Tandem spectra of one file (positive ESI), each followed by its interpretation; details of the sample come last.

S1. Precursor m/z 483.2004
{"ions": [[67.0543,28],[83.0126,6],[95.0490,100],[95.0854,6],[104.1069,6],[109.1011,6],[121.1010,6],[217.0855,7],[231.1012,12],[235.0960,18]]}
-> Ion formula C27H31O8+; adduct and structure open. (p = 0.98). tR 292 s.
Peak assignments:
  67.0543 C5H7+
  83.0126 C4H3O2+
  95.0490 C6H7O+
  95.0854 C7H11+
  109.1011 C8H13+
  121.1010 C9H13+
  217.0855 C13H13O3+
  231.1012 C14H15O3+
  235.0960 C13H15O4+

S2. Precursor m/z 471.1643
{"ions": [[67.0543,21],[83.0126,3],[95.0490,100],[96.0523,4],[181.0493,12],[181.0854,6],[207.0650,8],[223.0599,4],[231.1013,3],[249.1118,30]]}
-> Ion formula C25H27O9+; adduct and structure open. (p = 0.94). tR 303 s.
Peak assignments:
  67.0543 C5H7+
  95.0490 C6H7O+
  181.0493 C9H9O4+
  181.0854 C10H13O3+
  207.0650 C11H11O4+
  249.1118 C14H17O4+

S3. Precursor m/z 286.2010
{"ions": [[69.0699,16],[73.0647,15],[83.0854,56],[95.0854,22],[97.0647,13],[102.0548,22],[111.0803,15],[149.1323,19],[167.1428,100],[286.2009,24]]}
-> Ion formula C15H28NO4+; adduct and structure open. (p = 0.99). tR 299 s.
Peak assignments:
  69.0699 C5H9+
  73.0647 C4H9O+
  83.0854 C6H11+
  95.0854 C7H11+ (loss of C8H17NO4)
  97.0647 C6H9O+ (loss of C9H19NO3)
  102.0548 C4H8NO2+ (loss of C11H20O2)
  111.0803 C7H11O+ (loss of C8H17NO3)
  149.1323 C11H17+ (loss of C4H11NO4)
  167.1428 C11H19O+ (loss of C4H9NO3)
  286.2009 precursor

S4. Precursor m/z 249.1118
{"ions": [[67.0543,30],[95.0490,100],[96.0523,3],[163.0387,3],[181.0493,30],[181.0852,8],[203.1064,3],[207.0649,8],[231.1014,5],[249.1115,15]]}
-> Ion formula C14H17O4+; adduct and structure open. (p = 1.00). tR 310 s.
Peak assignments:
  67.0543 C5H7+ (loss of C9H10O4)
  95.0490 C6H7O+ (loss of C8H10O3)
  181.0493 C9H9O4+ (loss of C5H8)
  181.0852 C10H13O3+ (loss of C4H4O)
  207.0649 C11H11O4+ (loss of C3H6)
  231.1014 C14H15O3+ (loss of H2O)
  249.1115 precursor

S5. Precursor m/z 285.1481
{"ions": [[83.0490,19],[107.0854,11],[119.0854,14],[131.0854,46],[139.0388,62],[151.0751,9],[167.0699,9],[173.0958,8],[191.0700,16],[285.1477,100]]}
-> Ion formula C18H21O3+; adduct and structure open. (p = 1.00). tR 311 s.
Peak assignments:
  83.0490 C5H7O+
  107.0854 C8H11+ (loss of C10H10O3)
  119.0854 C9H11+ (loss of C9H10O3)
  131.0854 C10H11+ (loss of C8H10O3)
  139.0388 C7H7O3+ (loss of C11H14)
  151.0751 C9H11O2+ (loss of C9H10O)
  167.0699 C9H11O3+ (loss of C9H10)
  173.0958 C12H13O+ (loss of C6H8O2)
  191.0700 C11H11O3+ (loss of C7H10)
  285.1477 precursor

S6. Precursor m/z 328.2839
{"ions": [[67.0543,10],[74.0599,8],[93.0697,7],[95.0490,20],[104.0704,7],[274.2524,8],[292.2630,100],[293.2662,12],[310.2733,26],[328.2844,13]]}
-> Ion C19H38NO3+, likely [M+H]+ of C19H37NO3; structure open. (p = 0.98). tR 309 s.
Peak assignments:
  67.0543 C5H7+
  74.0599 C3H8NO+
  93.0697 C7H9+
  95.0490 C6H7O+
  104.0704 C4H10NO2+
  274.2524 C19H32N+ (loss of 3 H2O)
  292.2630 C19H34NO+ (loss of 2 H2O)
  310.2733 C19H36NO2+ (loss of H2O)
  328.2844 precursor

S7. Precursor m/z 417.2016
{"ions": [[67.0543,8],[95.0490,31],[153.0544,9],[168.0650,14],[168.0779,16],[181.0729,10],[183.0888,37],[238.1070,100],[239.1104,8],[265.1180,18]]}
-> Ion C22H29N2O6+, likely [M+H]+ of C22H28N2O6; structure open. (p = 0.78). tR 305 s.
Peak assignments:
  67.0543 C5H7+
  95.0490 C6H7O+
  153.0544 C8H9O3+
  168.0650 C8H10NO3+
  168.0779 C9H12O3+•
  181.0729 C9H11NO3+•
  183.0888 C9H13NO3+•
  238.1070 C12H16NO4+ (loss of C10H13NO2)
  265.1180 C13H17N2O4+ (loss of C9H12O2)

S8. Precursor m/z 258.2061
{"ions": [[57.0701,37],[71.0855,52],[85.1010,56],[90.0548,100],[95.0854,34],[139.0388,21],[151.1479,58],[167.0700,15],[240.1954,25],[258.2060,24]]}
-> Ion C14H28NO3+, likely [M+H]+ of C14H27NO3; structure open. (p = 0.79). tR 311 s.
Peak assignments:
  57.0701 C4H9+
  71.0855 C5H11+ (loss of C9H17NO3)
  85.1010 C6H13+ (loss of C8H15NO3)
  90.0548 C3H8NO2+ (loss of C11H20O)
  95.0854 C7H11+ (loss of C7H17NO3)
  151.1479 C11H19+ (loss of C3H9NO3)
  240.1954 C14H26NO2+ (loss of H2O)
  258.2060 precursor

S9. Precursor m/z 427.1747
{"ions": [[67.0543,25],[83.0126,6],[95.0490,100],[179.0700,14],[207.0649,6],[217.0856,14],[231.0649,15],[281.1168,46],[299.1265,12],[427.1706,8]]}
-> Ion C24H27O7+, likely [M+H]+ of C24H26O7; structure open. (p = 0.83). tR 301 s.
Peak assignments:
  67.0543 C5H7+
  83.0126 C4H3O2+
  95.0490 C6H7O+
  179.0700 C10H11O3+
  207.0649 C11H11O4+
  217.0856 C13H13O3+
  231.0649 C13H11O4+ (loss of C11H16O3)
  281.1168 C18H17O3+ (loss of C6H10O4)
  299.1265 C18H19O4+ (loss of C6H8O3)
  427.1706 precursor

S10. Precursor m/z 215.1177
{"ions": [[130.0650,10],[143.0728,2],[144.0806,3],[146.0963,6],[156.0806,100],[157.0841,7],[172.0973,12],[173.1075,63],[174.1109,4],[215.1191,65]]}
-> Ion formula C13H15N2O+; adduct and structure open. (p = 1.00). tR 295 s.
Peak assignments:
  130.0650 C9H8N+ (loss of C4H7NO)
  146.0963 C10H12N+ (loss of C3H3NO)
  156.0806 C11H10N+ (loss of C2H5NO)
  173.1075 C11H13N2+ (loss of C2H2O)
  215.1191 precursor

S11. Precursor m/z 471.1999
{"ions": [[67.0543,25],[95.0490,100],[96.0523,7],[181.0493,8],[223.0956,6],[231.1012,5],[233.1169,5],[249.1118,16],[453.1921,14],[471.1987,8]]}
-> Level 4: C26H31O8+. tR 309 s.
Peak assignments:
  67.0543 C5H7+
  95.0490 C6H7O+
  181.0493 C9H9O4+
  223.0956 C12H15O4+
  231.1012 C14H15O3+
  233.1169 C14H17O3+
  249.1118 C14H17O4+
  471.1987 precursor

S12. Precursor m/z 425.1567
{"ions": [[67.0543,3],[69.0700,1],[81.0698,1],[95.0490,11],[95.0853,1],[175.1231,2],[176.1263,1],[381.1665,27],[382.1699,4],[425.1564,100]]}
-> Ion C22H26NaO7+, likely [M+Na]+ of C22H26O7; structure open. (p = 0.97). tR 302 s.
Peak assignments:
  67.0543 C5H7+
  95.0490 C6H7O+
  95.0853 C7H11+
  381.1665 C21H26NaO5+ (loss of CO2)
  425.1564 precursor

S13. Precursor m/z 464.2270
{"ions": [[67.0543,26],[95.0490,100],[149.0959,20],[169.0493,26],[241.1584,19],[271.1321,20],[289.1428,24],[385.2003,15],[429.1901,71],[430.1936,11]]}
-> Ion C24H34NO8+, likely [M+NH4]+ of C24H30O8; structure open. (p = 0.99). tR 291 s.
Peak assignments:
  67.0543 C5H7+
  95.0490 C6H7O+
  149.0959 C10H13O+
  169.0493 C8H9O4+
  241.1584 C17H21O+
  271.1321 C17H19O3+ (loss of C7H15NO5)
  289.1428 C17H21O4+ (loss of C7H13NO4)
  385.2003 C23H29O5+ (loss of CH5NO3)
  429.1901 C24H29O7+ (loss of H2O + NH3)

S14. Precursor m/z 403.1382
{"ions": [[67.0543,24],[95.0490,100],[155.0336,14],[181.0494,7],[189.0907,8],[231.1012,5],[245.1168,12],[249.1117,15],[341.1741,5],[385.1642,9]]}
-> Ion formula C21H23O8+; adduct and structure open. (p = 0.98). tR 304 s.
Peak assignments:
  67.0543 C5H7+
  95.0490 C6H7O+
  155.0336 C7H7O4+
  181.0494 C9H9O4+
  189.0907 C12H13O2+
  231.1012 C14H15O3+ (loss of C7H8O5)
  245.1168 C15H17O3+ (loss of C6H6O5)
  249.1117 C14H17O4+ (loss of C7H6O4)

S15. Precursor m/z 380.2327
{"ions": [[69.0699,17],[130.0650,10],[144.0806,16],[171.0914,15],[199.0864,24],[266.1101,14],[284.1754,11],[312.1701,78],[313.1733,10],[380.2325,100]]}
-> Ion C23H30N3O2+, likely [M+H]+ of C23H29N3O2; structure open. (p = 0.91). tR 305 s.
Peak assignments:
  69.0699 C5H9+
  130.0650 C9H8N+
  144.0806 C10H10N+
  171.0914 C11H11N2+
  199.0864 C12H11N2O+ (loss of C11H19NO)
  284.1754 C17H22N3O+ (loss of C6H8O)
  312.1701 C18H22N3O2+ (loss of C5H8)
  380.2325 precursor

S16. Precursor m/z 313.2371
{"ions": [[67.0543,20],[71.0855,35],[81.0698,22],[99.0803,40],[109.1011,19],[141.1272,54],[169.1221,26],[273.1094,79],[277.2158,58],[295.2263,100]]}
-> Ion formula C18H33O4+; adduct and structure open. (p = 1.00). tR 301 s.
Peak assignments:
  67.0543 C5H7+
  71.0855 C5H11+
  81.0698 C6H9+
  99.0803 C6H11O+
  109.1011 C8H13+
  141.1272 C9H17O+ (loss of C9H16O3)
  169.1221 C10H17O2+ (loss of C8H16O2)
  277.2158 C18H29O2+ (loss of 2 H2O)
  295.2263 C18H31O3+ (loss of H2O)

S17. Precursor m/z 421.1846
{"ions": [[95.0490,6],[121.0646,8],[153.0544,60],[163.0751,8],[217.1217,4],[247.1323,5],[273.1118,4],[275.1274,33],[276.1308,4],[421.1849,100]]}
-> Ion C22H29O8+, likely [M+H]+ of C22H28O8; structure open. (p = 0.99). tR 304 s.
Peak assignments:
  95.0490 C6H7O+
  121.0646 C8H9O+
  153.0544 C8H9O3+
  163.0751 C10H11O2+
  217.1217 C14H17O2+
  247.1323 C15H19O3+ (loss of C7H10O5)
  273.1118 C16H17O4+ (loss of C6H12O4)
  275.1274 C16H19O4+ (loss of C6H10O4)
  421.1849 precursor
Possible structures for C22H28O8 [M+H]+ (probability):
  0.14 Emerone A, Cc1oc(=O)c2c(c1C)OC1(C)C(O)C(=O)C3(O)C(C)(C)C(=O)CC3(O)C(C)C1C2
  0.09 Aspertetranone C, Cc1oc(=O)c2c(c1C)OC1(C)C(C2)C(C)C2(O)CC(=O)C(C)(C)C(=O)C2(O)C1O
  0.77 none of these

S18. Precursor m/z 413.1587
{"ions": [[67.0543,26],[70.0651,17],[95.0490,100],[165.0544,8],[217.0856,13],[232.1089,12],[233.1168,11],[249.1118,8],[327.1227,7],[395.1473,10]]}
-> Precursor ion composition C23H25O7+; no structure assigned. tR 312 s.
Peak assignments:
  67.0543 C5H7+
  95.0490 C6H7O+
  165.0544 C9H9O3+
  217.0856 C13H13O3+ (loss of C10H12O4)
  232.1089 C14H16O3+•
  233.1168 C14H17O3+ (loss of C9H8O4)
  249.1118 C14H17O4+ (loss of C9H8O3)
  327.1227 C19H19O5+ (loss of C4H6O2)
  395.1473 C23H23O6+ (loss of H2O)

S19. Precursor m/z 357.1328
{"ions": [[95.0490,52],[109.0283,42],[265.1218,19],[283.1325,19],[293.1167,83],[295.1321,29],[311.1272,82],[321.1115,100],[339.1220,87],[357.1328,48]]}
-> Ion formula C20H21O6+; adduct and structure open. (p = 1.00). tR 297 s.
Peak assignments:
  95.0490 C6H7O+
  109.0283 C6H5O2+
  265.1218 C18H17O2+ (loss of C2H4O4)
  283.1325 C18H19O3+ (loss of C2H2O3)
  293.1167 C19H17O3+ (loss of CH2O2 + H2O)
  295.1321 C19H19O3+ (loss of CH2O3)
  311.1272 C19H19O4+ (loss of CH2O2)
  321.1115 C20H17O4+ (loss of 2 H2O)
  339.1220 C20H19O5+ (loss of H2O)
  357.1328 precursor

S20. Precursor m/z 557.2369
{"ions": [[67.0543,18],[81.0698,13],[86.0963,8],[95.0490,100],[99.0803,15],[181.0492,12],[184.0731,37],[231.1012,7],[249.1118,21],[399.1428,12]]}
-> Level 4: C30H37O10+. tR 309 s.
Peak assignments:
  67.0543 C5H7+
  81.0698 C6H9+
  95.0490 C6H7O+
  99.0803 C6H11O+
  181.0492 C9H9O4+
  184.0731 C9H12O4+•
  231.1012 C14H15O3+
  249.1118 C14H17O4+
  399.1428 C22H23O7+ (loss of C8H14O3)

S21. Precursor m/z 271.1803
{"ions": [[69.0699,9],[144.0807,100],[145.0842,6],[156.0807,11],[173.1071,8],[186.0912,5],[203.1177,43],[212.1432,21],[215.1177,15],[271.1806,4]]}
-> Ion C17H23N2O+, likely [M+H]+ of C17H22N2O; structure open. Likely class: Indoles and derivatives. (p = 0.99). tR 295 s.
Peak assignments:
  69.0699 C5H9+
  144.0807 C10H10N+ (loss of C7H13NO)
  156.0807 C11H10N+ (loss of C6H13NO)
  173.1071 C11H13N2+ (loss of C6H10O)
  186.0912 C12H12NO+ (loss of C5H11N)
  203.1177 C12H15N2O+ (loss of C5H8)
  212.1432 C15H18N+ (loss of C2H5NO)
  215.1177 C13H15N2O+ (loss of C4H8)
  271.1806 precursor
Possible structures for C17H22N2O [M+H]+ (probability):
  0.17 N-[2-[2-(3-methylbut-2-enyl)-1H-indol-3-yl]ethyl]acetamide, CC(=O)NCCc1c(CC=C(C)C)[nH]c2ccccc12
  0.05 Brocaeloid C, C=CC(C)(C)c1[nH]c2ccccc2c1CCNC(C)=O
  0.78 none of these

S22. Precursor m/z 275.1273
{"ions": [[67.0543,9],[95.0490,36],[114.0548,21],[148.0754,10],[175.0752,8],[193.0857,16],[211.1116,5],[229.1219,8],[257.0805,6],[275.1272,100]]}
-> Ion formula C16H19O4+; adduct and structure open. (p = 0.99). tR 310 s.
Peak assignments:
  67.0543 C5H7+
  95.0490 C6H7O+ (loss of C10H12O3)
  175.0752 C11H11O2+ (loss of C5H8O2)
  193.0857 C11H13O3+ (loss of C5H6O)
  211.1116 C15H15O+ (loss of CH2O2 + H2O)
  229.1219 C15H17O2+ (loss of CH2O2)
  275.1272 precursor

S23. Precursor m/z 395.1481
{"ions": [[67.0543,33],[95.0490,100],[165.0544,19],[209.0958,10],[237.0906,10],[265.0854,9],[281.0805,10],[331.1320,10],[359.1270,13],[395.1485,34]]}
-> Ion formula C23H23O6+; adduct and structure open. (p = 0.99). tR 310 s.
Peak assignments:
  67.0543 C5H7+
  95.0490 C6H7O+
  165.0544 C9H9O3+
  209.0958 C15H13O+ (loss of C8H10O5)
  237.0906 C16H13O2+ (loss of C7H10O4)
  265.0854 C17H13O3+ (loss of C6H10O3)
  281.0805 C17H13O4+ (loss of C6H10O2)
  331.1320 C22H19O3+ (loss of CH2O2 + H2O)
  359.1270 C23H19O4+ (loss of 2 H2O)
  395.1485 precursor

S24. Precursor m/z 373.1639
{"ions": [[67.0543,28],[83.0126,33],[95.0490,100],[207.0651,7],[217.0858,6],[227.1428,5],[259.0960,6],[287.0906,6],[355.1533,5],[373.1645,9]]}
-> Ion formula C21H25O6+; adduct and structure open. (p = 1.00). tR 296 s.
Peak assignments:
  67.0543 C5H7+
  83.0126 C4H3O2+
  95.0490 C6H7O+
  207.0651 C11H11O4+ (loss of C10H14O2)
  217.0858 C13H13O3+ (loss of C8H12O3)
  227.1428 C16H19O+ (loss of C5H6O5)
  259.0960 C15H15O4+ (loss of C6H10O2)
  287.0906 C16H15O5+ (loss of C5H10O)
  355.1533 C21H23O5+ (loss of H2O)
  373.1645 precursor

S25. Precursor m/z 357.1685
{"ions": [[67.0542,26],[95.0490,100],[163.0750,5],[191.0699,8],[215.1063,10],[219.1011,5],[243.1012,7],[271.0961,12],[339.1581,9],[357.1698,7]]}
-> Ion formula C21H25O5+; adduct and structure open. (p = 1.00). tR 310 s.
Peak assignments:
  67.0542 C5H7+
  95.0490 C6H7O+
  163.0750 C10H11O2+ (loss of C11H14O3)
  191.0699 C11H11O3+ (loss of C10H14O2)
  215.1063 C14H15O2+ (loss of C7H10O3)
  219.1011 C13H15O3+ (loss of C8H10O2)
  243.1012 C15H15O3+ (loss of C6H10O2)
  271.0961 C16H15O4+ (loss of C5H10O)
  339.1581 C21H23O4+ (loss of H2O)
  357.1698 precursor

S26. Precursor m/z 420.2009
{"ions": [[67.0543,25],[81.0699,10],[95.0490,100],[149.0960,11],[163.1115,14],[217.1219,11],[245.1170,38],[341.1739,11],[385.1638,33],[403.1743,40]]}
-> Ion C22H30NO7+, likely [M+NH4]+ of C22H26O7; structure open. (p = 0.99). tR 302 s.
Peak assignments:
  67.0543 C5H7+
  81.0699 C6H9+
  95.0490 C6H7O+
  149.0960 C10H13O+
  163.1115 C11H15O+
  217.1219 C14H17O2+
  245.1170 C15H17O3+ (loss of C7H13NO4)
  341.1739 C21H25O4+ (loss of CH5NO3)
  385.1638 C22H25O6+ (loss of H2O + NH3)
  403.1743 C22H27O7+ (loss of NH3)

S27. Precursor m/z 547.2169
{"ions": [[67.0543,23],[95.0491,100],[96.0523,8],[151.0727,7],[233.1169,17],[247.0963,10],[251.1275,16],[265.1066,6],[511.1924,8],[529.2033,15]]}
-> Ion formula C28H35O11+; adduct and structure open. (p = 0.98). tR 298 s.
Peak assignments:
  67.0543 C5H7+
  95.0491 C6H7O+
  233.1169 C14H17O3+
  247.0963 C14H15O4+
  251.1275 C14H19O4+
  265.1066 C14H17O5+

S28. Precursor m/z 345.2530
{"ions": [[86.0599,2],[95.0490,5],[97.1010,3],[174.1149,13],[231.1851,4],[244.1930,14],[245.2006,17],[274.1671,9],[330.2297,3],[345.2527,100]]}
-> Ion C21H33N2O2+, likely [M+H]+ of C21H32N2O2; structure open. (p = 0.77). tR 305 s.
Peak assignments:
  86.0599 C4H8NO+
  95.0490 C6H7O+
  97.1010 C7H13+
  174.1149 C11H14N2+•
  231.1851 C15H23N2+ (loss of C6H10O2)
  244.1930 C16H24N2+•
  245.2006 C16H25N2+ (loss of C5H8O2)
  274.1671 C16H22N2O2+•
  330.2297 C20H30N2O2+•
  345.2527 precursor

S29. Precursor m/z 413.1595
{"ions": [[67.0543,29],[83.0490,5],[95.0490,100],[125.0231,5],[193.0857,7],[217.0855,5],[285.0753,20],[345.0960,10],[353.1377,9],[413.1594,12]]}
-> Formula C23H24O7 ([M+H]+), rings plus double bonds: 12. No structure assigned. tR 292 s.
Peak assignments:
  67.0543 C5H7+
  83.0490 C5H7O+
  95.0490 C6H7O+
  125.0231 C6H5O3+
  193.0857 C11H13O3+
  217.0855 C13H13O3+ (loss of C10H12O4)
  285.0753 C16H13O5+ (loss of C7H12O2)
  345.0960 C18H17O7+ (loss of C5H8)
  353.1377 C21H21O5+ (loss of C2H4O2)
  413.1594 precursor

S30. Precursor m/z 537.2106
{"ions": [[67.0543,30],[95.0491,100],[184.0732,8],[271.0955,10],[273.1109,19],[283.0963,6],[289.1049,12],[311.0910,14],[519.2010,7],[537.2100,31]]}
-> Ion formula C30H33O9+; adduct and structure open. (p = 0.98). tR 311 s.
Peak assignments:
  67.0543 C5H7+
  95.0491 C6H7O+
  271.0955 C16H15O4+
  273.1109 C16H17O4+
  283.0963 C17H15O4+
  311.0910 C18H15O5+
  519.2010 C30H31O8+ (loss of H2O)
  537.2100 precursor

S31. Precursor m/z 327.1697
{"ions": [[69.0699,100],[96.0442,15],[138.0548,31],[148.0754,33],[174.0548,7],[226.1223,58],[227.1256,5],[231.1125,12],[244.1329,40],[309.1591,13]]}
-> Ion C19H23N2O3+, likely [M+H]+ of C19H22N2O3; structure open. (p = 0.79). tR 312 s.
Peak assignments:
  69.0699 C5H9+
  96.0442 C5H6NO+
  138.0548 C7H8NO2+ (loss of C12H15NO)
  148.0754 C9H10NO+ (loss of C10H13NO2)
  174.0548 C10H8NO2+ (loss of C9H15NO)
  226.1223 C15H16NO+ (loss of C4H7NO2)
  231.1125 C13H15N2O2+ (loss of C6H8O)
  244.1329 C15H18NO2+ (loss of C4H5NO)
  309.1591 C19H21N2O2+ (loss of H2O)

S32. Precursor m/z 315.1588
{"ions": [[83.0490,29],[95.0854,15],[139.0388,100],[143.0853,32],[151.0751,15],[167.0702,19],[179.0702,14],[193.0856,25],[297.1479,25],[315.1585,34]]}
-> Ion formula C19H23O4+; adduct and structure open. (p = 0.99). tR 310 s.
Peak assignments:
  83.0490 C5H7O+
  95.0854 C7H11+
  139.0388 C7H7O3+ (loss of C12H16O)
  143.0853 C11H11+ (loss of C8H12O4)
  151.0751 C9H11O2+ (loss of C10H12O2)
  167.0702 C9H11O3+ (loss of C10H12O)
  179.0702 C10H11O3+ (loss of C9H12O)
  193.0856 C11H13O3+ (loss of C8H10O)
  297.1479 C19H21O3+ (loss of H2O)
  315.1585 precursor

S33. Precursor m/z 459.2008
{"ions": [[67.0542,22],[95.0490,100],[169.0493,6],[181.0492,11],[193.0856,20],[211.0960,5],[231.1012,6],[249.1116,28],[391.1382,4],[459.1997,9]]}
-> Ion C25H31O8+, likely [M+H]+ of C25H30O8; structure open. (p = 0.94). tR 305 s.
Peak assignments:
  67.0542 C5H7+
  95.0490 C6H7O+
  169.0493 C8H9O4+
  181.0492 C9H9O4+
  193.0856 C11H13O3+
  211.0960 C11H15O4+
  231.1012 C14H15O3+
  249.1116 C14H17O4+
  391.1382 C20H23O8+ (loss of C5H8)
  459.1997 precursor

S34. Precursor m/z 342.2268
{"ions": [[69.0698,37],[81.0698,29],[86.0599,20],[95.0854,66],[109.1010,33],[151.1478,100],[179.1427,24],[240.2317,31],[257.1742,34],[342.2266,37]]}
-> Ion formula C18H32NO5+; adduct and structure open. (p = 0.93). tR 306 s.
Peak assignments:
  69.0698 C5H9+
  81.0698 C6H9+
  86.0599 C4H8NO+
  95.0854 C7H11+
  109.1010 C8H13+
  151.1478 C11H19+ (loss of C7H13NO5)
  179.1427 C12H19O+ (loss of C6H13NO4)
  240.2317 C15H30NO+ (loss of C3H2O4)
  257.1742 C14H25O4+ (loss of C4H7NO)
  342.2266 precursor

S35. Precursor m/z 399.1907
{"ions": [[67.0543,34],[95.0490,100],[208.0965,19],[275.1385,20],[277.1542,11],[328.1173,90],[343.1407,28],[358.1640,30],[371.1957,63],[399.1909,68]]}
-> Ion formula C22H27N2O5+; adduct and structure open. (p = 0.98). tR 307 s.
Peak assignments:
  67.0543 C5H7+
  95.0490 C6H7O+
  208.0965 C11H14NO3+ (loss of C11H13NO2)
  275.1385 C15H19N2O3+ (loss of C7H8O2)
  277.1542 C15H21N2O3+ (loss of C7H6O2)
  328.1173 C18H18NO5+ (loss of C4H9N)
  343.1407 C19H21NO5+•
  358.1640 C20H24NO5+ (loss of C2H3N)
  371.1957 C21H27N2O4+ (loss of CO)
  399.1909 precursor

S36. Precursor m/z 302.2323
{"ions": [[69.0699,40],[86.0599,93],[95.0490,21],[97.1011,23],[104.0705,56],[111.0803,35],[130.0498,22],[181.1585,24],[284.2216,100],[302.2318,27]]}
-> Ion C16H32NO4+, likely [M+H]+ of C16H31NO4; structure open. Likely class: Carboxylic acids and derivatives. (p = 0.97). tR 301 s.
Peak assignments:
  69.0699 C5H9+
  86.0599 C4H8NO+
  95.0490 C6H7O+
  97.1011 C7H13+
  104.0705 C4H10NO2+ (loss of C12H22O2)
  111.0803 C7H11O+ (loss of C9H21NO3)
  130.0498 C5H8NO3+ (loss of C11H24O)
  181.1585 C12H21O+ (loss of C4H11NO3)
  284.2216 C16H30NO3+ (loss of H2O)
  302.2318 precursor

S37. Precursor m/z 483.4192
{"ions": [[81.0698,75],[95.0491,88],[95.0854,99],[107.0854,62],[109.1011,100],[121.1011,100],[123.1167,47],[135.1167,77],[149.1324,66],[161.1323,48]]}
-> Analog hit: Protopanaxadiol | CC(C)=CCCC(C)(O)C1CCC2(C)C1C(O)CC1C3(C)CCC(O)C(C)(C)C3CCC12C | [M+H-2H2O]+ | delta +58.0419 | +C3H6O. That gives C33H55O2+. The formula is firmer than the structure. tR 295 s.
Peak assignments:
  81.0698 C6H9+
  95.0491 C6H7O+
  95.0854 C7H11+
  107.0854 C8H11+
  109.1011 C8H13+
  121.1011 C9H13+
  123.1167 C9H15+
  135.1167 C10H15+
  149.1324 C11H17+
  161.1323 C12H17+

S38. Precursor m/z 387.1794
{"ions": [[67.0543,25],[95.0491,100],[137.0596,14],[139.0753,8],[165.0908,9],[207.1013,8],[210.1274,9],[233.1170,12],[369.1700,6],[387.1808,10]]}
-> Ion formula C22H27O6+; adduct and structure open. (p = 1.00). tR 294 s.
Peak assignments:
  67.0543 C5H7+
  95.0491 C6H7O+
  137.0596 C8H9O2+
  139.0753 C8H11O2+
  165.0908 C10H13O2+
  207.1013 C12H15O3+ (loss of C10H12O3)
  233.1170 C14H17O3+ (loss of C8H10O3)
  369.1700 C22H25O5+ (loss of H2O)
  387.1808 precursor

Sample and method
Species named by the depositors: Alternaria
Acquired on: Q Exactive
Study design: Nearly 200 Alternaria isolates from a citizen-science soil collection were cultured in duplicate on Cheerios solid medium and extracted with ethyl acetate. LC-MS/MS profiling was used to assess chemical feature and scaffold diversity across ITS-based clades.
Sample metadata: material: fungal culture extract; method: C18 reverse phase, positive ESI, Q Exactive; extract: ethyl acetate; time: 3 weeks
Project: Chemical and Genetic Fungal Diversity
Keywords: LCMS, ALTERNARIA
